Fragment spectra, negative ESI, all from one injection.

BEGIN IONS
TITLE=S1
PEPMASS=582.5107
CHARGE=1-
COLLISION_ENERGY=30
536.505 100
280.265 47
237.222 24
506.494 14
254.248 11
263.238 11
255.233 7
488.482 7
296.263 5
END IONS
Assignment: The ion is C35H68NO5-. Class: Sphingolipids. Confidence 1.00. Eluted at 5.5 min.
Assigned peaks: 536.505 = C34H66NO3- (loss of CH2O2); 506.494 = C33H64NO2- (loss of C2H4O3); 488.482 = C33H62NO- (loss of C2H6O4); 280.265 = C18H34NO-; 263.238 = C18H31O-; 255.233 = C16H31O2-; 254.248 = C16H32NO-; 237.222 = C16H29O-

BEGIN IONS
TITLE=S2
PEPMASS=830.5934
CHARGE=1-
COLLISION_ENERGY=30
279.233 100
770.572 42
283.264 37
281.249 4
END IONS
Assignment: [M+HCOO]- of PC 18:0_18:2, C44H84NO8P (rule-based lipid annotation). Eluted at 5.5 min.
Assigned peaks: 770.572 = C43H81NO8P- (loss of C2H4O2); 283.264 = C18H35O2-; 281.249 = C18H33O2-; 279.233 = C18H31O2-

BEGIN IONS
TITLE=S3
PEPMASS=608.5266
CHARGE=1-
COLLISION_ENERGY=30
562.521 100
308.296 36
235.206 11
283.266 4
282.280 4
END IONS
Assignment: The ion is C37H70NO5-. Class: Fatty Acyls. Confidence 1.00. Eluted at 5.6 min.
Assigned peaks: 562.521 = C36H68NO3- (loss of CH2O2); 308.296 = C20H38NO-; 282.280 = C18H36NO-; 235.206 = C16H27O-

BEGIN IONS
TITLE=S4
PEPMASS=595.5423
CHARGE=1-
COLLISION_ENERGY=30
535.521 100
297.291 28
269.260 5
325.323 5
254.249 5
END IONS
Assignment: The ion is C36H71N2O4-. Confidence 1.00. Eluted at 5.7 min.
Assigned peaks: 535.521 = C34H67N2O2- (loss of C2H4O2); 325.323 = C20H41N2O-; 297.291 = C18H37N2O-; 269.260 = C16H33N2O-; 254.249 = C16H32NO-

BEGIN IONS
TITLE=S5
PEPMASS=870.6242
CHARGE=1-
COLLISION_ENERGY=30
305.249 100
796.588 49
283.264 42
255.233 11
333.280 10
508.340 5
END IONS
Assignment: Fragments are those of a phosphatidylcholine. Mass fits PC 18:0_20:3, C46H86NO8P, as [M+CH3COO]-. Double-bond positions are not determined. Eluted at 5.7 min.
Assigned peaks: 796.588 = C45H83NO8P- (loss of C3H6O2); 508.340 = C25H51NO7P-; 333.280 = C22H37O2-; 305.249 = C20H33O2-; 283.264 = C18H35O2-; 255.233 = C16H31O2-

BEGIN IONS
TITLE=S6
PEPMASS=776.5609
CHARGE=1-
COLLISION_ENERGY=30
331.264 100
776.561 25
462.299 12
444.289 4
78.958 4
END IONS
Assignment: Likely formula C45H80NO7P ([M-H]-, ion C45H79NO7P-). Confidence 0.99. Eluted at 5.8 min.
Assigned peaks: 776.561 = C45H79NO7P- precursor; 462.299 = C23H45NO6P-; 444.289 = C23H43NO5P-; 331.264 = C22H35O2-

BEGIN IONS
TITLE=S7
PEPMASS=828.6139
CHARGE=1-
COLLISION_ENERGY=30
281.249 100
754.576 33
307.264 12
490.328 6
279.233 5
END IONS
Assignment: Likely formula C44H84NO7P ([M+CH3COO]-, ion C46H87NO9P-). Confidence 0.94. Eluted at 5.8 min.
Assigned peaks: 754.576 = C43H81NO7P- (loss of C3H6O2); 307.264 = C20H35O2-; 281.249 = C18H33O2-; 279.233 = C18H31O2-

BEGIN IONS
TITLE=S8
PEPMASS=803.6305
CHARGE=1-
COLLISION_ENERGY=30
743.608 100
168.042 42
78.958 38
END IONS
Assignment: [M+HCOO]- of SM 38:1;O2, C43H87N2O6P. Confidence 0.98. Eluted at 5.9 min.
Assigned peaks: 743.608 = C42H84N2O6P- (loss of C2H4O2); 168.042 = C4H11NO4P-

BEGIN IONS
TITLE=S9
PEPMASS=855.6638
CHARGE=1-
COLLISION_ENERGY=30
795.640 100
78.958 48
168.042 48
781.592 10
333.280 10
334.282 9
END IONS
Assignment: Level 3: SM 42:3;O2 | C47H91N2O6P | [M+HCOO]-. Eluted at 6.0 min.
Assigned peaks: 795.640 = C46H88N2O6P- (loss of C2H4O2); 333.280 = C22H37O2-; 168.042 = C4H11NO4P-

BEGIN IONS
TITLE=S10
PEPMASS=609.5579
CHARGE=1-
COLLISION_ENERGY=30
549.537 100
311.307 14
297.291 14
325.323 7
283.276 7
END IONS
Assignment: The ion is C37H73N2O4-. Class: Fatty Acyls. Confidence 1.00. Eluted at 6.0 min.
Assigned peaks: 549.537 = C35H69N2O2- (loss of C2H4O2); 325.323 = C20H41N2O-; 311.307 = C19H39N2O-; 297.291 = C18H37N2O-; 283.276 = C17H35N2O-

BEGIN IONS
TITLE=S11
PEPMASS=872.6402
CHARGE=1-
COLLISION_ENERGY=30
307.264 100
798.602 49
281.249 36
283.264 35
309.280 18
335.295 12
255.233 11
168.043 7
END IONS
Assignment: phosphatidylcholine; PC 38:2; C46H88NO8P; [M+CH3COO]-. Eluted at 6.1 min.
Assigned peaks: 798.602 = C45H85NO8P- (loss of C3H6O2); 335.295 = C22H39O2-; 309.280 = C20H37O2-; 307.264 = C20H35O2-; 283.264 = C18H35O2-; 281.249 = C18H33O2-; 255.233 = C16H31O2-; 168.043 = C4H11NO4P-

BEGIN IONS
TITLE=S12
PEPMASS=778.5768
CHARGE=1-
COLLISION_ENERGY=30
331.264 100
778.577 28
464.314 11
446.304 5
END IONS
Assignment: The ion is C45H81NO7P-. Class: Glycerophospholipids. Confidence 1.00. Eluted at 6.3 min.
Assigned peaks: 778.577 = C45H81NO7P- precursor; 464.314 = C23H47NO6P-; 446.304 = C23H45NO5P-; 331.264 = C22H35O2-

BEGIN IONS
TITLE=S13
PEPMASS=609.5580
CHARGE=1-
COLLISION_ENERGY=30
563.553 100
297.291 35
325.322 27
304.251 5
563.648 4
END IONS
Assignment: The ion is C37H73N2O4-. Class: Fatty Acyls. Confidence 1.00. Eluted at 6.4 min.
Assigned peaks: 563.553 = C36H71N2O2- (loss of CH2O2); 325.322 = C20H41N2O-; 297.291 = C18H37N2O-

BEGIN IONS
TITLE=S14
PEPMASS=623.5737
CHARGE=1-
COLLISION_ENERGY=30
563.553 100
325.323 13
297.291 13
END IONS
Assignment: The ion is C38H75N2O4-. Confidence 0.99. Eluted at 6.4 min.
Assigned peaks: 563.553 = C36H71N2O2- (loss of C2H4O2); 325.323 = C20H41N2O-; 297.291 = C18H37N2O-

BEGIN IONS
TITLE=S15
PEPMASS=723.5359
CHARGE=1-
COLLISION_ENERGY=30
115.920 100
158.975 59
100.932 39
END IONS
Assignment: Not annotated. Eluted at 6.4 min.

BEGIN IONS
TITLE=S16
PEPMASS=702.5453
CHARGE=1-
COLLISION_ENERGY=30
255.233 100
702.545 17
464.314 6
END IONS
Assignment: Likely formula C39H78NO7P ([M-H]-, ion C39H77NO7P-). Class: Glycerophospholipids. Confidence 0.99. Eluted at 6.4 min.
Assigned peaks: 702.545 = C39H77NO7P- precursor; 464.314 = C23H47NO6P-; 255.233 = C16H31O2-

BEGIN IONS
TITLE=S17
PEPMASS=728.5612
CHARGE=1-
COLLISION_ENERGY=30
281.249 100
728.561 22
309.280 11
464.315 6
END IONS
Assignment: The ion is C41H79NO7P-. Class: Glycerophospholipids. Confidence 1.00. Eluted at 6.5 min.
Assigned peaks: 728.561 = C41H79NO7P- precursor; 464.315 = C23H47NO6P-; 309.280 = C20H37O2-; 281.249 = C18H33O2-

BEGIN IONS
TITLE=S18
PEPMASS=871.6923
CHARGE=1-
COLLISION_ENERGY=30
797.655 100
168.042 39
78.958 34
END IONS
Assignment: Likely formula C47H93N2O6P ([M+CH3COO]-, ion C49H96N2O8P-). Class: Sphingolipids. Confidence 0.99. Eluted at 6.5 min.
Assigned peaks: 797.655 = C46H90N2O6P- (loss of C3H6O2); 168.042 = C4H11NO4P-

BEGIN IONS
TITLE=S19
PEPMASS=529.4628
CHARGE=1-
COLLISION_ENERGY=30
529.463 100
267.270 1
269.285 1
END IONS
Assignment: The ion is C35H61O3-. Class: Fatty Acyls. Confidence 0.95. Eluted at 6.6 min.
Assigned peaks: 529.463 = C35H61O3- precursor; 269.285 = C18H37O-; 267.270 = C18H35O-

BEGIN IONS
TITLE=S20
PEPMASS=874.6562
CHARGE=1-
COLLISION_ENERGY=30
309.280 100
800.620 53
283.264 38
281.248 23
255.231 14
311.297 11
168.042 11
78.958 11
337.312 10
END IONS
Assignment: phosphatidylcholine; PC 18:0_20:1; C46H90NO8P; [M+CH3COO]-. Eluted at 6.7 min.
Assigned peaks: 337.312 = C22H41O2-; 309.280 = C20H37O2-; 283.264 = C18H35O2-; 281.248 = C18H33O2-; 168.042 = C4H11NO4P-

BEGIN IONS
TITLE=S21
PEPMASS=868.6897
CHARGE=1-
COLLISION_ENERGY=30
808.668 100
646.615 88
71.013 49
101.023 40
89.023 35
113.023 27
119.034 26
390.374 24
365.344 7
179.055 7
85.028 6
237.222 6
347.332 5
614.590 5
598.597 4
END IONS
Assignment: Likely formula C48H91NO8 ([M+CH3COO]-, ion C50H94NO10-). Class: Sphingolipids. Confidence 0.99. Eluted at 6.8 min.
Assigned peaks: 808.668 = C48H90NO8- (loss of C2H4O2); 646.615 = C42H80NO3-; 390.374 = C26H48NO-; 347.332 = C24H43O-; 237.222 = C16H29O-

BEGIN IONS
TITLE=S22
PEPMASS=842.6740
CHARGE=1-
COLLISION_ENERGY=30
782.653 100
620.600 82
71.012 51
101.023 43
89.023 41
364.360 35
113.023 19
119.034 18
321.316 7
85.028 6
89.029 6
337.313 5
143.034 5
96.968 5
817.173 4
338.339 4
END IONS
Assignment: Likely formula C46H89NO8 ([M+CH3COO]-, ion C48H92NO10-). Class: Sphingolipids. Confidence 0.99. Eluted at 6.9 min.
Assigned peaks: 782.653 = C46H88NO8- (loss of C2H4O2); 620.600 = C40H78NO3-; 321.316 = C22H41O-; 119.034 = C4H7O4-

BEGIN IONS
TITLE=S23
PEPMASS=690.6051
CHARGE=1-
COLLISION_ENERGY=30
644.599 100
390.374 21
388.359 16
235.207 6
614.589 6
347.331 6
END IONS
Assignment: The ion is C43H80NO5-. Confidence 1.00. Eluted at 6.9 min.
Assigned peaks: 644.599 = C42H78NO3- (loss of CH2O2); 614.589 = C41H76NO2- (loss of C2H4O3); 390.374 = C26H48NO-; 388.359 = C26H46NO-; 347.331 = C24H43O-; 235.207 = C16H27O-

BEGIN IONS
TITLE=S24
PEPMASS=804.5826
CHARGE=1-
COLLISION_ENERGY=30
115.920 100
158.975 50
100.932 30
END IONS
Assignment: No annotation. Eluted at 6.9 min.

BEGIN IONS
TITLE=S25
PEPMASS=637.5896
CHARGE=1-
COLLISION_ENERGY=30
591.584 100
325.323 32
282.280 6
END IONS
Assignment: The ion is C39H77N2O4-. Confidence 1.00. Eluted at 7.1 min.
Assigned peaks: 591.584 = C38H75N2O2- (loss of CH2O2); 325.323 = C20H41N2O-; 282.280 = C18H36NO-

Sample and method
Organism: Homo sapiens
Mass spectrometer: Thermo Q Exactive HF hybrid Orbitrap
Study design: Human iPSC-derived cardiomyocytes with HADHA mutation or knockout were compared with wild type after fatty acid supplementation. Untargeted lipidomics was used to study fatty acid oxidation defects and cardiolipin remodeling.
Sample: treatment: fatty acid supplementation; genotype: wild type; method: reversed phase C18, negative mode; mass range: lowmz; time: 12 days; material: iPSC-derived cardiomyocytes
Project: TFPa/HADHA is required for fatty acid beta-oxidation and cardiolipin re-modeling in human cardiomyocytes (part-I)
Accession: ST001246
